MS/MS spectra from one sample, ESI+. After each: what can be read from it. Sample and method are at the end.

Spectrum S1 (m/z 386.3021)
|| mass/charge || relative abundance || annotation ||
|| 86.0966 || 100 || C5H12N+ ||
|| 171.1493 || 67 || C9H19N2O+ ||
|| 174.1490 || 59 || C9H20NO2+ ||
|| 185.1649 || 60 || C10H21N2O+ ||
|| 188.1646 || 74 || C10H22NO2+ ||
|| 199.1441 || 28 || C10H19N2O2+ ||
|| 213.1599 || 26 || C11H21N2O2+ ||
|| 287.2324 || 12 || C15H31N2O3+ loss of C5H9NO ||
Identity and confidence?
Likely formula C20H39N3O4 ([M+H]+, ion C20H40N3O4+). Estimated probability 0.98. Observed at 3.7 min.

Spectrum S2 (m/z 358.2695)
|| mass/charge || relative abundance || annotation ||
|| 86.0966 || 100 || C5H12N+ ||
|| 107.0492 || 23 || C7H7O+ ||
|| 143.1180 || 52 || C7H15N2O+ ||
|| 154.1223 || 5 || C9H16NO+ ||
|| 171.1130 || 9 || C8H15N2O2+ ||
|| 180.1747 || 38 || C12H22N+ ||
|| 188.1646 || 75 || C10H22NO2+ ||
|| 252.2323 || 7 || C16H30NO+ ||
|| 286.2160 || 31 ||  ||
Identity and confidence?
Likely formula C18H35N3O4 ([M+H]+, ion C18H36N3O4+). Estimated probability 0.94. Observed at 3.7 min.

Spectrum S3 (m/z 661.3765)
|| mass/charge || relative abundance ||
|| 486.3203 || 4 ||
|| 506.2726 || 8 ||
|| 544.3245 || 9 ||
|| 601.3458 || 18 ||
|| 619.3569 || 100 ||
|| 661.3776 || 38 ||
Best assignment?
No annotation. Observed at 3.8 min.

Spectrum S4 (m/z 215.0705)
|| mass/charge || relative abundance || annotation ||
|| 105.0335 || 5 ||  ||
|| 131.0856 || 4 ||  ||
|| 141.0699 || 6 || C11H9+ loss of C2H2O3 ||
|| 145.0649 || 4 || C10H9O+ loss of C3H2O2 ||
|| 159.0806 || 11 || C11H11O+ loss of C2O2 ||
|| 169.0648 || 8 || C12H9O+ loss of CH2O2 ||
|| 173.0598 || 45 || C11H9O2+ loss of C2H2O ||
|| 187.0754 || 17 || C12H11O2+ loss of CO ||
|| 197.0597 || 10 || C13H9O2+ loss of H2O ||
|| 215.0703 || 100 || C13H11O3+ precursor ||
Best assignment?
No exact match. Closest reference: 8-hydroxy-3-(4-oxopentyl)-3,4-dihydroisochromen-1-one, CC(=O)CCCC1Cc2cccc(O)c2C(=O)O1 ([M+H-2H2O]+ 213.0910), shifted by +1.9793 (+O -CH2). Ion formula C13H11O3+. The formula is firmer than the structure. Observed at 3.8 min.

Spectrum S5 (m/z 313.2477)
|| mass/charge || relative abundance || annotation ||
|| 84.0809 || 7 || C5H10N+ ||
|| 98.0965 || 14 || C6H12N+ ||
|| 140.1434 || 100 || C9H18N+ ||
|| 144.1020 || 6 || C7H14NO2+ ||
|| 200.1645 || 52 || C11H22NO2+ ||
|| 211.1805 || 8 || C12H23N2O+ ||
|| 313.2480 || 45 || C17H33N2O3+ precursor ||
Identity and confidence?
Composition C17H33N2O3+; not identified further. Estimated probability 0.96. Observed at 3.8 min.

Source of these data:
Organism or sample type: Amycolatopsis
Mass spectrometer: Q-Exactive
Study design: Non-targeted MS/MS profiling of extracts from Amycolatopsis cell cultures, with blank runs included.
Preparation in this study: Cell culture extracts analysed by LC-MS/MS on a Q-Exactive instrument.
Material: cell culture extract
Method: Q-Exactive LC-MS/MS
Study: Amycolatopsis Extracts
Tags: Amycolatopsis, LC-MS/MS, extracts
